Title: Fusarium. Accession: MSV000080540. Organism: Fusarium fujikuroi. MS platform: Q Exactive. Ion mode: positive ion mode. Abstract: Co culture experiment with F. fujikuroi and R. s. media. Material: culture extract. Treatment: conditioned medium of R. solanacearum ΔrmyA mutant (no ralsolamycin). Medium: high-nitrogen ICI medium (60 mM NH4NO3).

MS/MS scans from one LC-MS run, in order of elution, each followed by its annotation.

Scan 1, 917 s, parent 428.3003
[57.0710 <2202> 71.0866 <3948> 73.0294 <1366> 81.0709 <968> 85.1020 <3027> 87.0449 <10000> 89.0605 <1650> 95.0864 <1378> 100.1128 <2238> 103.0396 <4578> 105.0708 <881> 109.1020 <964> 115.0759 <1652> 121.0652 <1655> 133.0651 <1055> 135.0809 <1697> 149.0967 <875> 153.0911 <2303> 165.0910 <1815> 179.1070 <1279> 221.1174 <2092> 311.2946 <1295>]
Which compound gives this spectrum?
The ion is C23H42NO6+. Confidence 0.90.
Peak formulas, by exact mass: 311.2946 C20H39O2+ | 221.1174 C13H17O3+ | 179.1070 C11H15O2+ | 165.0910 C10H13O2+ | 153.0911 C9H13O2+ | 149.0967 C10H13O+ | 135.0809 C9H11O+ | 133.0651 C9H9O+ | 121.0652 C8H9O+ | 115.0759 C6H11O2+ | 109.1020 C8H13+ | 105.0708 C8H9+ | 103.0396 C4H7O3+ | 95.0864 C7H11+ | 87.0449 C4H7O2+ | 85.1020 C6H13+ | 81.0709 C6H9+ | 73.0294 C3H5O2+ | 71.0866 C5H11+ | 57.0710 C4H9+

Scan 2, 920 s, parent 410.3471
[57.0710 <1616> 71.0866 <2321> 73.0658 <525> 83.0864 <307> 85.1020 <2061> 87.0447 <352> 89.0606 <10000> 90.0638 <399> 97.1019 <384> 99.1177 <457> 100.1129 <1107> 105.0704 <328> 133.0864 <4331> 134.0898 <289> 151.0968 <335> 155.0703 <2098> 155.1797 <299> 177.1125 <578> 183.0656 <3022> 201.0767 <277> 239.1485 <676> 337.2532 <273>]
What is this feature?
Ion C21H48NO6+, likely [M+NH4]+ of C21H44O6; structure open. Confidence 0.96.
Possible structures for C21H44O6 [M+NH4]+ (probability): 2-[2-[2-[2-(2-undecoxyethoxy)ethoxy]ethoxy]ethoxy]ethanol, CCCCCCCCCCCOCCOCCOCCOCCOCCO: 0.44 | CCCCCCCC(C)CCOCCOCCOCCOCCOCCO: 0.07 | CCCCCCC(C)CCCOCCOCCOCCOCCOCCO: 0.05 | CCCCCCCCC(C)COCCOCCOCCOCCOCCO: 0.05 | CC(C)CCCCCCCCOCCOCCOCCOCCOCCO: 0.04 | not listed: 0.35
Peak formulas, by exact mass: 239.1485 C10H23O6+ | 155.0703 C8H11O3+ | 99.1177 C7H15+ | 85.1020 C6H13+ | 73.0658 C4H9O+ | 71.0866 C5H11+ | 57.0710 C4H9+

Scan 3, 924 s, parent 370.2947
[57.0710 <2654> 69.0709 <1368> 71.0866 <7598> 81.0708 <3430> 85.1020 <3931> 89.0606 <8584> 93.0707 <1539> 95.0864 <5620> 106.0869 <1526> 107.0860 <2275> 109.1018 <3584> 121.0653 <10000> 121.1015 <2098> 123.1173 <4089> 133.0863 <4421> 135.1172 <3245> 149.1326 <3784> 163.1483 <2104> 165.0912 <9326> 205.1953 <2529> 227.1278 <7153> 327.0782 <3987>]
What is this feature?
Ion C21H40NO4+, likely [M+NH4]+ of C21H36O4; structure open. Confidence 0.93.
Peak formulas, by exact mass: 227.1278 C12H19O4+ | 205.1953 C15H25+ | 165.0912 C10H13O2+ | 163.1483 C12H19+ | 149.1326 C11H17+ | 135.1172 C10H15+ | 123.1173 C9H15+ | 121.1015 C9H13+ | 121.0653 C8H9O+ | 109.1018 C8H13+ | 107.0860 C8H11+ | 95.0864 C7H11+ | 93.0707 C7H9+ | 85.1020 C6H13+ | 81.0708 C6H9+ | 71.0866 C5H11+ | 69.0709 C5H9+ | 57.0710 C4H9+

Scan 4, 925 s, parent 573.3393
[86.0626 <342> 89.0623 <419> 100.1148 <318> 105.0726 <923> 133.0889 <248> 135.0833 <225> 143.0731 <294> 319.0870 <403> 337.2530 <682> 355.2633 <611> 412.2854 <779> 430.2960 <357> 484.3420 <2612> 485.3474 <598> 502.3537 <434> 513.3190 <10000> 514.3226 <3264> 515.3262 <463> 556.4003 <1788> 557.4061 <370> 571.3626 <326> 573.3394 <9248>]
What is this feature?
Ion C31H50NaO8+, likely [M+Na]+ of C31H50O8; structure open. Confidence 0.92.
Peak formulas, by exact mass: 573.3394 C31H50NaO8+ (precursor) | 513.3190 C29H46NaO6+ (C2H4O2 lost)

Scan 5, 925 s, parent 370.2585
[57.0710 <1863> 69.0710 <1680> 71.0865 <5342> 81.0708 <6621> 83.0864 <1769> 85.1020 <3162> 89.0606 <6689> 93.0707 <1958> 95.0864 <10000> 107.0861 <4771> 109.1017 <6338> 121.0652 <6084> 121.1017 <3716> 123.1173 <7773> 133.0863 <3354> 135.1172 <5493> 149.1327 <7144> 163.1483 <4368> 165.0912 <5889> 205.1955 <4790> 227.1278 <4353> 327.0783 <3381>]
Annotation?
Ion C20H36NO5+, likely [M+NH4]+ of C20H32O5; structure open. Confidence 0.99.
Peak formulas, by exact mass: 227.1278 C12H19O4+ | 205.1955 C15H25+ | 165.0912 C10H13O2+ | 163.1483 C12H19+ | 149.1327 C11H17+ | 135.1172 C10H15+ | 123.1173 C9H15+ | 121.1017 C9H13+ | 121.0652 C8H9O+ | 109.1017 C8H13+ | 107.0861 C8H11+ | 95.0864 C7H11+ | 93.0707 C7H9+ | 85.1020 C6H13+ | 83.0864 C6H11+ | 81.0708 C6H9+ | 71.0865 C5H11+ | 69.0710 C5H9+ | 57.0710 C4H9+

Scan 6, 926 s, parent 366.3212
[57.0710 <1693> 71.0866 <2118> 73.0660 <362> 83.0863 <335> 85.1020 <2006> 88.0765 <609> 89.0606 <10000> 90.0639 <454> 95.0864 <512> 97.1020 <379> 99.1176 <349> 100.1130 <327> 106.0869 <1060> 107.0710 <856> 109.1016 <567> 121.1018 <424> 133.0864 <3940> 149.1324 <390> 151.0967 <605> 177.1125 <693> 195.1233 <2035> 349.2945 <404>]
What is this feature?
Ion C19H44NO5+, likely [M+NH4]+ of C19H40O5; structure open. Confidence 0.97.
Possible structures for C19H40O5 [M+NH4]+ (probability): 2-[2-[2-(2-undecoxyethoxy)ethoxy]ethoxy]ethanol, CCCCCCCCCCCOCCOCCOCCOCCO: 0.50 | 2-[2-[2-[2-(9-methyldecoxy)ethoxy]ethoxy]ethoxy]ethanol, CC(C)CCCCCCCCOCCOCCOCCOCCO: 0.04 | not listed: 0.46
Peak formulas, by exact mass: 349.2945 C19H41O5+ (NH3 lost) | 195.1233 C8H19O5+ | 151.0967 C6H15O4+ | 121.1018 C9H13+ | 109.1016 C8H13+ | 107.0710 C4H11O3+ | 95.0864 C7H11+ | 85.1020 C6H13+ | 71.0866 C5H11+ | 57.0710 C4H9+

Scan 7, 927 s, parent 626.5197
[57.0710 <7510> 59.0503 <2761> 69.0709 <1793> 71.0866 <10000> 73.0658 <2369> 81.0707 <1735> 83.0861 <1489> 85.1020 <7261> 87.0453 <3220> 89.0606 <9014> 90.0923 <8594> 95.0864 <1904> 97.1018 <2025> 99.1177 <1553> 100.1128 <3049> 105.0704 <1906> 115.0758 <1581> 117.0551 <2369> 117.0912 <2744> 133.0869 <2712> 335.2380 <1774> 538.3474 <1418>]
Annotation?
The ion is C33H72NO9+. Class: Organooxygen compounds. Confidence 0.96.
Peak formulas, by exact mass: 117.0912 C6H13O2+ | 117.0551 C5H9O3+ | 115.0758 C6H11O2+ | 105.0704 C8H9+ | 99.1177 C7H15+ | 97.1018 C7H13+ | 95.0864 C7H11+ | 87.0453 C4H7O2+ | 85.1020 C6H13+ | 83.0861 C6H11+ | 81.0707 C6H9+ | 73.0658 C4H9O+ | 71.0866 C5H11+ | 69.0709 C5H9+ | 59.0503 C3H7O+ | 57.0710 C4H9+

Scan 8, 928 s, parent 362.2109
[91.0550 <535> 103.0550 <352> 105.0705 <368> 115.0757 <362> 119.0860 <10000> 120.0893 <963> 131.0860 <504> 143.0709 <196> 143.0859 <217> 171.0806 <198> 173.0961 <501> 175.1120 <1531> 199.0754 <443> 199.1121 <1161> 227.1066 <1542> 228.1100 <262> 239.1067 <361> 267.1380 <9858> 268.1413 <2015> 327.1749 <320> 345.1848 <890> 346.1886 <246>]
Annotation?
Ion C24H28NO2+, likely [M+NH4]+ of C24H24O2; structure open. Confidence 0.96.
Peak formulas, by exact mass: 345.1848 C24H25O2+ (NH3 lost) | 267.1380 C18H19O2+ (C6H9N lost) | 227.1066 C15H15O2+ | 199.1121 C14H15O+ | 199.0754 C13H11O2+ | 175.1120 C12H15O+ | 173.0961 C12H13O+ | 131.0860 C10H11+ | 119.0860 C9H11+ | 91.0550 C7H7+

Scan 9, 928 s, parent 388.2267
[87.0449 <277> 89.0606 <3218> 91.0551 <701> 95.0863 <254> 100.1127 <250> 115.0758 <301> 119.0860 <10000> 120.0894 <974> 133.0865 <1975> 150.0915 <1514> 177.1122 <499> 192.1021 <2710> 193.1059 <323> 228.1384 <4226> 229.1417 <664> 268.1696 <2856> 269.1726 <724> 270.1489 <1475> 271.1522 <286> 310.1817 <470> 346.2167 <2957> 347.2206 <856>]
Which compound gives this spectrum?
Ion C26H30NO2+, likely [M+H]+ of C26H29NO2; structure open. Confidence 0.99.
Peak formulas, by exact mass: 346.2167 C24H28NO+ (C2H2O lost) | 310.1817 C20H24NO2+ (C6H6 lost) | 270.1489 C17H20NO2+ | 268.1696 C18H22NO+ | 228.1384 C15H18NO+ | 192.1021 C11H14NO2+ | 150.0915 C9H12NO+ | 119.0860 C9H11+ | 91.0551 C7H7+

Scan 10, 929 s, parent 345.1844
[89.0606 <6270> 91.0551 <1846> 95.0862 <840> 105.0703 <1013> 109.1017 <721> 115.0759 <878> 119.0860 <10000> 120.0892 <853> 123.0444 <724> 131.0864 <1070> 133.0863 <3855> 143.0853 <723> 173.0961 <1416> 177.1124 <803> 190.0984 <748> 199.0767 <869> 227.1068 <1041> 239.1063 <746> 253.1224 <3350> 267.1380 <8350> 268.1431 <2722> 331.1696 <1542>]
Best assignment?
The ion is C24H25O2+. Another ion of the same compound would help confirm this. Confidence 0.94.
Peak formulas, by exact mass: 331.1696 C23H23O2+ (CH2 lost) | 267.1380 C18H19O2+ (C6H6 lost) | 253.1224 C17H17O2+ (C7H8 lost) | 239.1063 C16H15O2+ | 227.1068 C15H15O2+ | 199.0767 C13H11O2+ | 173.0961 C12H13O+ | 143.0853 C11H11+ | 131.0864 C10H11+ | 123.0444 C7H7O2+ | 119.0860 C9H11+ | 115.0759 C6H11O2+ | 109.1017 C8H13+ | 105.0703 C8H9+ | 95.0862 C7H11+ | 91.0551 C7H7+

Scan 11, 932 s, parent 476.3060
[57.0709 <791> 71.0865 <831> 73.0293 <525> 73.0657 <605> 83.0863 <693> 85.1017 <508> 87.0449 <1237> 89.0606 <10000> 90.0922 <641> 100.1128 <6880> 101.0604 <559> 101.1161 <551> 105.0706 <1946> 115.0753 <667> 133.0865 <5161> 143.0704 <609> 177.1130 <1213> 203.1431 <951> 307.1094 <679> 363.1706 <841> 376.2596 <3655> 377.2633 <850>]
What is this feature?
The ion is C20H46NO11+. Confidence 0.91.
Peak formulas, by exact mass: 203.1431 C14H19O+ | 177.1130 C8H17O4+ | 133.0865 C6H13O3+ | 115.0753 C6H11O2+ | 105.0706 C8H9+ | 101.0604 C5H9O2+ | 89.0606 C4H9O2+ | 87.0449 C4H7O2+ | 85.1017 C6H13+ | 83.0863 C6H11+ | 73.0657 C4H9O+ | 73.0293 C3H5O2+ | 71.0865 C5H11+ | 57.0709 C4H9+

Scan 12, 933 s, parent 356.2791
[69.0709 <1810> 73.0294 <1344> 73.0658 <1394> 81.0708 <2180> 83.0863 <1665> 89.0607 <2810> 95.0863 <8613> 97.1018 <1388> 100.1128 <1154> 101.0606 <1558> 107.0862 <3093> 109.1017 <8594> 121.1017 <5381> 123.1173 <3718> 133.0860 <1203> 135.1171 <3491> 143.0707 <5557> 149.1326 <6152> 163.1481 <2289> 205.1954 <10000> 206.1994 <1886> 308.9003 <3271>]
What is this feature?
Ion C20H38NO4+, likely [M+NH4]+ of C20H34O4; structure open. Confidence 0.97.
Peak formulas, by exact mass: 205.1954 C15H25+ | 163.1481 C12H19+ | 149.1326 C11H17+ | 135.1171 C10H15+ | 123.1173 C9H15+ | 121.1017 C9H13+ | 109.1017 C8H13+ | 107.0862 C8H11+ | 101.0606 C5H9O2+ | 97.1018 C7H13+ | 95.0863 C7H11+ | 83.0863 C6H11+ | 81.0708 C6H9+ | 73.0658 C4H9O+ | 73.0294 C3H5O2+ | 69.0709 C5H9+
